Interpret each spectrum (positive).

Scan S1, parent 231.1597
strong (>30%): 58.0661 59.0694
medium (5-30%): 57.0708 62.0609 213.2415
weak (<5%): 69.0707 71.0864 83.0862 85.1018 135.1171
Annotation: Unassigned. Observed at 841 s.

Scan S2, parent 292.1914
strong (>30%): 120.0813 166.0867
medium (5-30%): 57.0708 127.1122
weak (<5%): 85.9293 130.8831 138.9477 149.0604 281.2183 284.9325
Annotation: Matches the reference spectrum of Phe-C8:0. Formula C17H25NO3, ion [M+H]+, structure CCCCCCCC(=O)NC(Cc1ccccc1)C(=O)O. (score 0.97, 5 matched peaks). Observed at 840 s.
Fragment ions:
166.0867 C9H12NO2+ (*NC(Cc1ccccc1)C(=O)O)
149.0604 C9H9O2+ (*C(Cc1ccccc1)C(=O)O)
127.1122 C8H15O+ (*C(=O)CCCCCCC)
120.0813 C8H10N+ phenylalanine immonium
57.0708 C4H9+ (*CCCC)

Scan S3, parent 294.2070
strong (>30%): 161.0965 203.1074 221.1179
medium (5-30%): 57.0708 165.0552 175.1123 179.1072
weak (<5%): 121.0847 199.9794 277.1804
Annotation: Composition C17H28NO3+; not identified further. Likely class: Benzene and substituted derivatives. Observed at 839 s.
Fragment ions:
221.1179 C13H17O3+ (loss of C4H11N)
179.1072 C11H15O2+ (loss of C6H13NO)
175.1123 C12H15O+ (loss of C5H13NO2)
165.0552 C9H9O3+ (loss of C8H19N)
161.0965 C11H13O+ (loss of C6H15NO2)
57.0708 C4H9+

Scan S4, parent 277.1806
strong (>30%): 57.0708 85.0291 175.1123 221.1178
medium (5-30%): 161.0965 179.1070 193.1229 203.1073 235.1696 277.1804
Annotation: Composition C17H25O3+; not identified further. Observed at 829 s.
Fragment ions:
277.1804 C17H25O3+ (precursor)
235.1696 C15H23O2+ (loss of C2H2O)
221.1178 C13H17O3+ (loss of C4H8)
203.1073 C13H15O2+ (loss of C4H10O)
193.1229 C12H17O2+ (loss of C5H8O)
179.1070 C11H15O2+ (loss of C6H10O)
175.1123 C12H15O+ (loss of C5H10O2)
161.0965 C11H13O+ (loss of C6H12O2)
85.0291 C4H5O2+ (loss of C13H20O)
57.0708 C4H9+

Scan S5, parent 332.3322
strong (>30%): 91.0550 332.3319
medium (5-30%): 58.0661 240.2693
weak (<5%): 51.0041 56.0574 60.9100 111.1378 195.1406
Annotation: [M]+ of C23H42N: Benzyl-dimethyl-tetradecylammonium, CCCCCCCCCCCCCC[N+](C)(C)Cc1ccccc1, or an isomer much like it. Likely class: Benzene and substituted derivatives. Observed at 875 s.
Ranked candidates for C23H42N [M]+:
Benzyl-dimethyl-tetradecylammonium, CCCCCCCCCCCCCC[N+](C)(C)Cc1ccccc1 0.95
something else 0.05
Fragment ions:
332.3319 C23H42N+ (precursor)
240.2693 C16H34N+ (loss of C7H8)
91.0550 C7H7+
58.0661 C3H8N+

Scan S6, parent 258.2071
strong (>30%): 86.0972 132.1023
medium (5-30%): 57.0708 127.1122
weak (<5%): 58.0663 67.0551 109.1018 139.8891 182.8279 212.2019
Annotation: Neutral formula C14H27NO3 ([M+H]+); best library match Leu-C8:0, SMILES N(C(=O)CCCCCCC)C(CC(C)C)C(=O)O. A positional isomer or stereoisomer could give the same spectrum. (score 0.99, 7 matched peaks). Observed at 829 s.
Fragment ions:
212.2019 C13H26NO+ (loss of CH2O2)
132.1023 C6H14NO2+ (loss of C8H14O)
127.1122 C8H15O+ (loss of C6H13NO2)
109.1018 C8H13+ (loss of C6H15NO3)
86.0972 C5H12N+ (loss of C9H16O3)
67.0551 C5H7+ (loss of C9H21NO3)
57.0708 C4H9+

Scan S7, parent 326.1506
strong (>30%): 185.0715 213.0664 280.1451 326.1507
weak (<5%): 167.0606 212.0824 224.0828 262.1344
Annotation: Likely formula C18H19N3O3 ([M+H]+, ion C18H20N3O3+). Observed at 866 s.
Ranked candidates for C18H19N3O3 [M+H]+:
CCC(C)C(NC(=O)c1cc2c(cn1)[nH]c1ccccc12)C(=O)O 0.05
CC(C)CC(NC(=O)c1nccc2c1[nH]c1ccccc12)C(=O)O (in silico) 0.04
CC(C)CC(NC(=O)c1cc2c(cn1)[nH]c1ccccc12)C(=O)O 0.03
something else 0.88
Fragment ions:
326.1507 C18H20N3O3+ (precursor)
280.1451 C17H18N3O+ (loss of CH2O2)
213.0664 C12H9N2O2+ (loss of C6H11NO)
185.0715 C11H9N2O+ (loss of C7H11NO2)

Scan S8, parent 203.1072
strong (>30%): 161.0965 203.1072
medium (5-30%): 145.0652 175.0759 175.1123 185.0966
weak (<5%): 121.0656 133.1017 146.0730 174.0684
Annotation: Composition C13H15O2+; not identified further. Observed at 858 s.
Fragment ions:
203.1072 C13H15O2+ (precursor)
185.0966 C13H13O+ (loss of H2O)
175.1123 C12H15O+ (loss of CO)
175.0759 C11H11O2+ (loss of C2H4)
161.0965 C11H13O+ (loss of C2H2O)
145.0652 C10H9O+ (loss of C3H6O)
133.1017 C10H13+ (loss of C3H2O2)
121.0656 C8H9O+ (loss of C5H6O)

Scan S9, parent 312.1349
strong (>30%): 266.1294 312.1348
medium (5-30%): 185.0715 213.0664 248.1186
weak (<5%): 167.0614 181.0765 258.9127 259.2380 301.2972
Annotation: Likely formula C17H17N3O3 ([M+H]+, ion C17H18N3O3+). Observed at 828 s.
Ranked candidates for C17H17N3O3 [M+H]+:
CC(C)C(NC(=O)c1cc2c(cn1)[nH]c1ccccc12)C(=O)O 0.31
CC(C)C(NC(=O)c1nccc2c1[nH]c1ccccc12)C(=O)O (in silico) 0.09
something else 0.60
Fragment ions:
312.1348 C17H18N3O3+ (precursor)
266.1294 C16H16N3O+ (loss of CH2O2)
248.1186 C16H14N3+ (loss of CH2O2 + H2O)
213.0664 C12H9N2O2+ (loss of C5H9NO)
185.0715 C11H9N2O+ (loss of C6H9NO2)

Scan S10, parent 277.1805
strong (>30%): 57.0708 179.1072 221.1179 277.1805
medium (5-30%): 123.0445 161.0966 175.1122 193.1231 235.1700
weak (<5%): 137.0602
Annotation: Composition C17H25O3+; not identified further. Observed at 849 s.
Fragment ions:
277.1805 C17H25O3+ (precursor)
235.1700 C15H23O2+ (loss of C2H2O)
221.1179 C13H17O3+ (loss of C4H8)
193.1231 C12H17O2+ (loss of C5H8O)
179.1072 C11H15O2+ (loss of C6H10O)
175.1122 C12H15O+ (loss of C5H10O2)
161.0966 C11H13O+ (loss of C6H12O2)
123.0445 C7H7O2+ (loss of C10H18O)
57.0708 C4H9+

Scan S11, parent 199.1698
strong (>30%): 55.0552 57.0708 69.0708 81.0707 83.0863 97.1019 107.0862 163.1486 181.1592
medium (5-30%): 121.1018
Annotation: Composition C12H23O2+; not identified further. Observed at 869 s.
Ranked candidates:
5-Dodecanolide, CCCCCCCC1CCCC(=O)O1 as [M+H]+ 0.09
3-hydroxylauric acid, CCCCCCCCCC(O)CC(=O)O as [M+H-H2O]+ 0.06
12-Hydroxy lauric acid, O=C(O)CCCCCCCCCCCO as [M+H-H2O]+ 0.04
something else 0.81
Fragment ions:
181.1592 C12H21O+ (loss of H2O)
163.1486 C12H19+ (loss of 2 H2O)
121.1018 C9H13+ (loss of C3H10O2)
107.0862 C8H11+ (loss of C4H12O2)
97.1019 C7H13+ (loss of C5H10O2)
83.0863 C6H11+ (loss of C6H12O2)
81.0707 C6H9+ (loss of C6H14O2)
69.0708 C5H9+ (loss of C7H14O2)
57.0708 C4H9+ (loss of C8H14O2)
55.0552 C4H7+ (loss of C8H16O2)

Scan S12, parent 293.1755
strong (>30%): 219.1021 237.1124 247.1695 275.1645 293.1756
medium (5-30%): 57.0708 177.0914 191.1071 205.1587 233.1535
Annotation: Likely formula C17H24O4 ([M+H]+, ion C17H25O4+). Observed at 878 s.
Fragment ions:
293.1756 C17H25O4+ (precursor)
275.1645 C17H23O3+ (loss of H2O)
247.1695 C16H23O2+ (loss of CH2O2)
237.1124 C13H17O4+ (loss of C4H8)
233.1535 C15H21O2+ (loss of C2H4O2)
219.1021 C13H15O3+ (loss of C4H10O)
205.1587 C14H21O+ (loss of C3H4O3)
191.1071 C12H15O2+ (loss of C5H10O2)
177.0914 C11H13O2+ (loss of C6H12O2)
57.0708 C4H9+

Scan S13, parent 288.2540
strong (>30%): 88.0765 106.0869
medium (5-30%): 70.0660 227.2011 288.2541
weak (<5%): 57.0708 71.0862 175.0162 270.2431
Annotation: Neutral formula C16H33NO3 ([M+H]+); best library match Lauryl diethanolamide, SMILES CCCCCCCCCCCC(=O)N(CCO)CCO. The spectrum does not place double bonds or branches. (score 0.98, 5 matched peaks). Observed at 887 s.
Fragment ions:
288.2541 C16H34NO3+ (precursor)
270.2431 C16H32NO2+ (loss of H2O)
227.2011 C14H27O2+ (loss of C2H7NO)
106.0869 C4H12NO2+ (loss of C12H22O)
88.0765 C4H10NO+
70.0660 C4H8N+

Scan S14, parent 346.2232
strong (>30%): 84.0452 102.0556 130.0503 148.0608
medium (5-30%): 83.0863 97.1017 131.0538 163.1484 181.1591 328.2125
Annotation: Likely formula C17H31NO6 ([M+H]+, ion C17H32NO6+). Likely class: Carboxylic acids and derivatives. Observed at 828 s.
Fragment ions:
328.2125 C17H30NO5+ (loss of H2O)
181.1591 C12H21O+ (loss of C5H11NO5)
163.1484 C12H19+ (loss of C5H13NO6)
148.0608 C5H10NO4+ (loss of C12H22O2)
130.0503 C5H8NO3+
102.0556 C4H8NO2+
97.1017 C7H13+
84.0452 C4H6NO+
83.0863 C6H11+

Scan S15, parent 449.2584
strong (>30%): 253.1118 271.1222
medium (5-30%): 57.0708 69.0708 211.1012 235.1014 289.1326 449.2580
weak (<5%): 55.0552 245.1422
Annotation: Not annotated. Observed at 836 s.

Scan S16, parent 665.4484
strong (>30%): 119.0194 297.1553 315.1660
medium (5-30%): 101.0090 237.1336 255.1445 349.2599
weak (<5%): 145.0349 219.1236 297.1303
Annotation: No confident match or formula. Observed at 836 s.

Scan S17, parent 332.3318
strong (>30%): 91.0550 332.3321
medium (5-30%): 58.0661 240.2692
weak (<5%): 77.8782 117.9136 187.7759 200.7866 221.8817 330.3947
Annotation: [M]+ of C23H42N: Benzyl-dimethyl-tetradecylammonium, CCCCCCCCCCCCCC[N+](C)(C)Cc1ccccc1, or an isomer much like it. Likely class: Benzene and substituted derivatives. Observed at 845 s.
Ranked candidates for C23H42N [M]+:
Benzyl-dimethyl-tetradecylammonium, CCCCCCCCCCCCCC[N+](C)(C)Cc1ccccc1 0.95
something else 0.05
Fragment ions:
332.3321 C23H42N+ (precursor)
240.2692 C16H34N+ (loss of C7H8)
91.0550 C7H7+
58.0661 C3H8N+

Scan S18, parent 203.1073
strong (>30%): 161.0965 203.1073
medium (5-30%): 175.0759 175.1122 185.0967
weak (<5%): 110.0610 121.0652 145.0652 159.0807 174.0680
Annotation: Composition C13H15O2+; not identified further. Observed at 879 s.
Fragment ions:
203.1073 C13H15O2+ (precursor)
185.0967 C13H13O+ (loss of H2O)
175.1122 C12H15O+ (loss of CO)
175.0759 C11H11O2+ (loss of C2H4)
161.0965 C11H13O+ (loss of C2H2O)
145.0652 C10H9O+ (loss of C3H6O)
121.0652 C8H9O+ (loss of C5H6O)

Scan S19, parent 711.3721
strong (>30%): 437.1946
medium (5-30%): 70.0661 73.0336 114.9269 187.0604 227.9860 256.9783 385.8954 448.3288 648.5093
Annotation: Unassigned. Observed at 826 s.

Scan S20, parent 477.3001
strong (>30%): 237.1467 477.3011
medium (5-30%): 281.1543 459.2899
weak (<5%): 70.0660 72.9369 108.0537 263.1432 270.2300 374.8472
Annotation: Unassigned. Observed at 836 s.

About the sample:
Organism or sample type: Pseudomonas vranovensis
Instrument: Q Exactive
Preparation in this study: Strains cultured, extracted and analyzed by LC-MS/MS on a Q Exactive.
This injection: strain: T-26
Data set: Tiny Earth JGI strains Batch 1
Accession: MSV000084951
